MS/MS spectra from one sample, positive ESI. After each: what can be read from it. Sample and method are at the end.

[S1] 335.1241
335.1234 39 precursor
317.1488 22
317.1131 36 C16H17N2O5+ loss of H2O
299.1026 25 C16H15N2O4+ loss of 2 H2O
289.1180 20 C15H17N2O4+ loss of CH2O2
287.1029 24 C15H15N2O4+ loss of CH4O2
271.1082 100 C15H15N2O3+ loss of CH2O2 + H2O
245.0928 25 C13H13N2O3+ loss of C3H6O3
243.1145 27
229.0987 25
ID: Ion formula C16H19N2O6+; adduct and structure open. tR 206 s.

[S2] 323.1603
323.1609 100 precursor
305.1493 56 C16H21N2O4+ loss of H2O
305.1129 45
287.1374 25
182.0813 31 C9H12NO3+
164.0708 96 C9H10NO2+
154.0865 27 C8H12NO2+
152.0708 23 C8H10NO2+
136.0759 55 C8H10NO+
124.0759 25 C7H10NO+
ID: Ion formula C16H23N2O5+; adduct and structure open. tR 211 s.

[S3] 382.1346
365.1339 5
193.0345 11 C6H9O7+
175.0239 16 C6H7O6+
157.0134 22 C6H5O5+
147.0289 66 C5H7O5+
139.0028 10
129.0183 100 C5H5O4+
105.0548 13 C4H9O3+
101.0598 5 C5H9O2+
87.0442 97 C4H7O2+
ID: C14H24NO11+; most likely C14H20O11 as [M+NH4]+. No structure assigned. Class: Carboxylic acids and derivatives. tR 221 s.

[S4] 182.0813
182.0813 64 precursor
164.1069 5
164.0707 25 C9H10NO2+ loss of H2O
154.0864 89 C8H12NO2+ loss of CO
140.0706 5 C7H10NO2+ loss of C2H2O
136.0758 100 C8H10NO+ loss of CH2O2
122.0601 56 C7H8NO+ loss of C2H4O2
108.0809 32 C7H10N+ loss of C2H2O3
94.0652 8 C6H8N+ loss of C3H4O3
ID: Ion formula C9H12NO3+; adduct and structure open. tR 241 s.

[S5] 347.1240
347.1242 100 precursor
301.1187 29 C16H17N2O4+ loss of CH2O2
287.1035 32 C15H15N2O4+ loss of C2H4O2
269.0930 15 C15H13N2O3+ loss of C2H6O3
268.0974 14 C16H14NO3+ loss of CH5NO3
241.0979 26 C14H13N2O2+
226.0868 21 C14H12NO2+
182.0813 14 C9H12NO3+
166.0502 13 C8H8NO3+
138.0552 13 C7H8NO2+
ID: C17H19N2O6+; most likely C17H18N2O6 as [M+H]+. No structure assigned. tR 248 s.

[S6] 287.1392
287.1397 60 precursor
270.1126 100 C16H16NO3+ loss of NH3
269.1288 10 C16H17N2O2+ loss of H2O
252.1023 25 C16H14NO2+ loss of H2O + NH3
243.1497 18 C15H19N2O+ loss of CO2
242.1179 22 C15H16NO2+ loss of CH3NO
226.1233 18 C15H16NO+ loss of CH3NO2
224.1073 27 C15H14NO+ loss of CH5NO2
198.1279 36 C14H16N+ loss of C2H3NO3
198.0914 10 C13H12NO+ loss of C3H7NO2
ID: C16H19N2O3+; most likely C16H18N2O3 as [M+H]+. No structure assigned. tR 254 s.

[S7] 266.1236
249.0959 4
231.0863 7 C10H15O6+ loss of H2O + NH3
213.0758 7 C10H13O5+ loss of 2 H2O + NH3
203.0914 9 C9H15O5+ loss of CH5NO2
185.0809 29 C9H13O4+ loss of CH7NO3
157.0133 58
147.0289 25 C5H7O5+
139.0026 30
129.0183 100 C5H5O4+
111.0077 6 C5H3O3+
ID: C10H20NO7+; most likely C10H16O7 as [M+NH4]+. No structure assigned. Class: Carboxylic acids and derivatives. tR 293 s.

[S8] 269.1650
269.1657 9 precursor
252.1385 100 C17H18NO+ loss of NH3
151.0755 6
148.0757 11 C9H10NO+
122.0965 6 C8H12N+
105.0700 32 C8H9+
ID: C17H21N2O+; most likely C17H20N2O as [M+H]+. No structure assigned. tR 311 s.
Structure candidates for C17H20N2O [M+H]+, most likely first: 32% 2-(2-aminoethyl)-N-(2-phenylethyl)benzamide, NCCc1ccccc1C(=O)NCCc1ccccc1; 4% 2-[2-(aminomethyl)phenyl]-N-(2-phenylethyl)acetamide, NCc1ccccc1CC(=O)NCCc1ccccc1; 64% other

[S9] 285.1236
285.1239 61 precursor
270.1002 79 C15H14N2O3+•
256.0845 33 C14H12N2O3+•
241.1337 100 C15H17N2O+ loss of CO2
240.1259 61 C15H16N2O+•
239.1181 38 C15H15N2O+ loss of CH2O2
226.1103 26 C14H14N2O+•
225.1019 10 C14H13N2O+ loss of C2H4O2
212.0945 73 C13H12N2O+•
211.1237 10 C14H15N2+ loss of C2H2O3
ID: C16H17N2O3+; most likely C16H16N2O3 as [M+H]+. No structure assigned. tR 311 s.

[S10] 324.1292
231.0861 5 C10H15O6+ loss of C2H7NO3
213.0759 5 C10H13O5+
187.0238 10
185.0810 37 C9H13O4+
157.0133 36 C6H5O5+
147.0289 8 C5H7O5+
139.0027 15
129.0183 100 C5H5O4+
111.0077 10 C5H3O3+
ID: C12H22NO9+; most likely C12H18O9 as [M+NH4]+. No structure assigned. Class: Carboxylic acids and derivatives. tR 313 s.

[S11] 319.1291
319.1285 39 precursor
301.1182 74 C16H17N2O4+ loss of H2O
287.1391 24
283.1075 9 C16H15N2O3+ loss of 2 H2O
276.1234 19 C15H18NO4+ loss of HNCO
273.1229 12 C15H17N2O3+ loss of CH2O2
258.1129 71 C15H16NO3+ loss of CH3NO2
241.0978 31 C14H13N2O2+ loss of C2H6O3
230.1179 14 C14H16NO2+ loss of C2H3NO3
216.1022 100 C13H14NO2+
ID: Ion formula C16H19N2O5+; adduct and structure open. tR 315 s.

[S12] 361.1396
361.1360 37 precursor
343.1270 14
333.1447 17 C17H21N2O5+ loss of CO
326.2036 13
308.1936 16
301.1186 51 C16H17N2O4+ loss of C2H4O2
283.1079 41 C16H15N2O3+ loss of C2H6O3
273.1236 100 C15H17N2O3+ loss of C3H4O3
255.1133 41 C15H15N2O2+
227.1191 13 C14H15N2O+
ID: C18H21N2O6+; most likely C18H20N2O6 as [M+H]+. No structure assigned. tR 327 s.
Structure candidates for C18H20N2O6 [M+H]+, most likely first: 9% CC1=C(CCC(=O)O)C(=Cc2[nH]c(C=O)c(C)c2CCC(=O)O)NC1=O (in silico); 3% Cc1c(-c2[nH]c(C=O)c(CCC(=O)O)c2C)[nH]c(C=O)c1CCC(=O)O (in silico); 3% Cc1c(C=O)[nH]c(-c2[nH]c(C=O)c(C)c2CCC(=O)O)c1CCC(=O)O (in silico); 85% other

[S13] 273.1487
273.1483 93 precursor
255.1382 100 C17H19O2+ loss of H2O
245.1535 26 C16H21O2+ loss of CO
229.1589 31
227.1433 72 C16H19O+ loss of CH2O2
213.1277 36 C15H17O+ loss of C2H4O2
209.1329 39 C16H17+ loss of CH2O2 + H2O
185.1325 32 C14H17+ loss of C3H4O3
159.0806 36 C11H11O+
131.0856 50 C10H11+
ID: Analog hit: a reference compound | C=C1C(=O)OC2C1CCC(C)C(CCC(=O)O)C2(C)O | [M+H-2H2O]+ | delta +26.0157 | +C2H2. Ion formula C17H21O3+. Treat the relationship as a lead only. tR 345 s.

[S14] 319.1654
287.1391 7 C16H19N2O3+ loss of CH4O
196.0969 22 C10H14NO3+
185.0809 11 C9H13O4+
184.0969 6 C9H14NO3+
164.0707 100 C9H10NO2+
152.0707 29 C8H10NO2+
136.0758 56 C8H10NO+
129.0182 33 C5H5O4+
89.0598 8
ID: Ion formula C17H23N2O4+; adduct and structure open. tR 358 s.

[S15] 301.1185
301.1176 13 precursor
283.1078 29 C16H15N2O3+ loss of H2O
255.1131 100 C15H15N2O2+ loss of CH2O2
241.0975 24 C14H13N2O2+ loss of C2H4O2
240.0892 8
227.1183 17 C14H15N2O+ loss of C2H2O3
ID: Ion formula C16H17N2O4+; adduct and structure open. tR 363 s.

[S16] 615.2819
615.2825 28 precursor
583.2558 100 C33H35N4O6+ loss of CH4O
283.1081 14 C16H15N2O3+
270.1366 19 C16H18N2O2+•
269.1289 20 C16H17N2O2+
255.1131 16 C15H15N2O2+
ID: C34H39N4O7+; most likely C34H38N4O7 as [M+H]+. No structure assigned. Class: Tetrapyrroles and derivatives. tR 366 s.

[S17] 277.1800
259.1695 88 C17H23O2+ loss of H2O
213.1639 100 C16H21+ loss of CH2O2 + H2O
171.1170 30 C13H15+
157.1014 56 C12H13+
145.1013 52 C11H13+
133.1013 46 C10H13+
121.1012 37 C9H13+
119.0856 38 C9H11+
107.0856 43 C8H11+
93.0700 28 C7H9+
ID: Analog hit: parthenolide | C=C1C(=O)OC2C1CCC(C)=CCCC1(C)OC21 | [M+H]+ | delta +28.0313 | +C2H4. Formula C17H24O3, [M+H]+. The link is tentative. tR 372 s.

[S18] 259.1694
259.1699 88 precursor
241.1593 28 C17H21O+ loss of H2O
213.1640 29 C16H21+ loss of CH2O2
199.1483 38 C15H19+ loss of C2H4O2
171.1169 22 C13H15+ loss of C4H8O2
159.1171 38 C12H15+
157.1014 38 C12H13+
145.1013 100 C11H13+
131.0857 23 C10H11+
93.0700 24 C7H9+
ID: Ion formula C17H23O2+; adduct and structure open. tR 373 s.

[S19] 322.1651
322.1671 14 precursor
305.1388 100 C17H21O5+ loss of NH3
287.1284 47 C17H19O4+ loss of H2O + NH3
269.1176 21 C17H17O3+ loss of 2 H2O + NH3
259.1332 22 C16H19O3+ loss of CH5NO2
241.1226 54 C16H17O2+ loss of CH7NO3
223.1122 32 C16H15O+ loss of CH9NO4
213.1276 18 C15H17O+
147.0442 16 C9H7O2+
129.0183 21 C5H5O4+
ID: Ion formula C17H24NO5+; adduct and structure open. tR 376 s.

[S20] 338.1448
321.1701 10
303.1482 13
285.1339 40
203.0913 10 C9H15O5+
185.0811 57 C9H13O4+
157.0134 21 C6H5O5+
139.0027 9
129.0183 100 C5H5O4+
127.0755 9 C7H11O2+
113.0234 13 C5H5O3+
ID: C13H24NO9+; most likely C13H20O9 as [M+NH4]+. No structure assigned. Class: Carboxylic acids and derivatives. tR 381 s.
Structure candidates for C13H20O9 [M+NH4]+, most likely first: 10% CCCCOC(=O)CC(O)(CC(=O)OC(C)C(=O)O)C(=O)O (in silico); 4% CCOC(=O)CC(O)(CC(=O)OCC(=O)OC)C(=O)OCC; 86% other

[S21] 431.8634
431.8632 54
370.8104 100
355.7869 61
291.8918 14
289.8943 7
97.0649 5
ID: Unassigned. tR 392 s.

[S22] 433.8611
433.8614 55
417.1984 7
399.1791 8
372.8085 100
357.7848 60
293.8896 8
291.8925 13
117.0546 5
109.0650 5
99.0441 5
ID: No confident match or formula. tR 394 s.

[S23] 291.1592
291.1593 36 precursor
273.1488 100 C17H21O3+ loss of H2O
255.1382 55 C17H19O2+ loss of 2 H2O
245.1538 37 C16H21O2+ loss of CH2O2
227.1433 46 C16H19O+ loss of CH2O2 + H2O
209.1328 24 C16H17+ loss of CH6O4
199.1483 24 C15H19+ loss of C2H4O4
145.1013 28 C11H13+
119.0857 21 C9H11+
105.0700 21 C8H9+
ID: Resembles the [M+H]+ spectrum of 14-Hydroxy-Parthenolide (C=C1C(=O)OC2C1CCC(CO)=CCCC1(C)OC21, m/z 265.1434); the precursor differs by +C2H2. Likely C17H22O4, observed as [M+H]+. The formula is firmer than the structure. tR 405 s.

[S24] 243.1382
243.1384 100 precursor
225.1276 51 C16H17O+ loss of H2O
215.1432 58 C15H19O+ loss of CO
207.1383 34
197.1327 67 C15H17+ loss of CH2O2
169.1011 35 C13H13+ loss of C3H6O2
161.1326 39 C12H17+ loss of C4H2O2
121.1013 40 C9H13+
107.0856 34 C8H11+
105.0700 46 C8H9+
ID: Ion formula C16H19O2+; adduct and structure open. tR 436 s.

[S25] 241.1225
241.1226 49 precursor
223.1330 16
223.1125 100 C16H15O+ loss of H2O
208.0885 51 C15H12O+•
197.1326 21 C15H17+ loss of CO2
195.1170 22 C15H15+ loss of CH2O2
173.0600 35 C11H9O2+ loss of C5H8
155.0857 21 C12H11+ loss of C4H6O2
149.0599 57 C9H9O2+ loss of C7H8
147.0442 67 C9H7O2+ loss of C7H10
ID: Ion formula C16H17O2+; adduct and structure open. tR 455 s.

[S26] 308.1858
308.1867 10 precursor
291.1594 100 C17H23O4+ loss of NH3
273.1489 47 C17H21O3+ loss of H2O + NH3
245.1540 35 C16H21O2+ loss of CH5NO2
227.1435 19 C16H19O+ loss of CH7NO3
217.1591 8 C15H21O+ loss of C2H5NO3
171.0807 5
153.0912 33 C9H13O2+
151.0756 14 C9H11O2+
93.0700 9
ID: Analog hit: Ambrosic acid | C=C(C(=O)O)C1CC2(C)C(=O)CCC23OC1CC3C | [M+NH4]+ | delta +26.0157 | +C2H2. Likely C17H22O4, observed as [M+NH4]+. The formula is firmer than the structure. tR 457 s.

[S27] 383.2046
383.2046 100 precursor
297.1313 36 C13H22NaO6+ loss of C5H10O
274.1525 13
256.1418 15
228.1468 8
211.0944 41 C9H16NaO4+
210.1361 8
196.1205 6
195.0994 16 C9H16NaO3+
125.0211 9 C4H6NaO3+
ID: Ion formula C18H32NaO7+; adduct and structure open. This ion alone may not settle the call. tR 459 s.

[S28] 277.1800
277.1801 100 precursor
259.1695 28 C17H23O2+ loss of H2O
245.1540 25
217.1589 22 C15H21O+ loss of C2H4O2
175.1483 18 C13H19+
161.0963 25 C11H13O+
157.1015 18 C12H13+
133.1013 25 C10H13+
121.1013 23 C9H13+
119.0856 21 C9H11+
ID: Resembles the [M+H]+ spectrum of Eremofortin B (C=C(C)C1CC2(C)C(=CC1=O)C1OC1C(O)C2C, m/z 249.1485); the precursor differs by +C2H4. Likely C17H24O3, observed as [M+H]+. The link is tentative. tR 468 s.

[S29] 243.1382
243.1384 71 precursor
225.1276 51 C16H17O+ loss of H2O
215.1433 57 C15H19O+ loss of CO
197.1326 69 C15H17+ loss of CH2O2
187.0754 27 C12H11O2+ loss of C4H8
169.1225 69
155.0857 41 C12H11+ loss of C4H8O2
119.0493 100 C8H7O+
105.0700 44 C8H9+
93.0700 49 C7H9+
ID: Ion formula C16H19O2+; adduct and structure open. tR 469 s.

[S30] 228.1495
228.1498 100 precursor
211.0965 5
210.0997 6
184.1121 22 C13H14N+ loss of CH4N2
146.0964 16 C10H12N+ loss of C4H6N2
129.0702 12 C10H9+ loss of C4H9N3
101.1157 4
100.1124 4 C6H14N+
95.0857 6 C7H11+
83.0858 4 C6H11+
ID: Ion formula C14H18N3+; adduct and structure open. tR 474 s.

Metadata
Source given for the study: environmental samples
Mass spectrometer: Q Exactive
Study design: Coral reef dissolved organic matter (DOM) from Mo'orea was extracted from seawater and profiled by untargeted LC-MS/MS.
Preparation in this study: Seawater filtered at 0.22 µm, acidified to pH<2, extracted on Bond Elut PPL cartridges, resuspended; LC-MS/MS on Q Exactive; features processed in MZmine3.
Setting: coral reef, Mo'orea
Method: Q Exactive LC-MS/MS, PPL extract
Material: seawater DOM (PPL extract)
Study: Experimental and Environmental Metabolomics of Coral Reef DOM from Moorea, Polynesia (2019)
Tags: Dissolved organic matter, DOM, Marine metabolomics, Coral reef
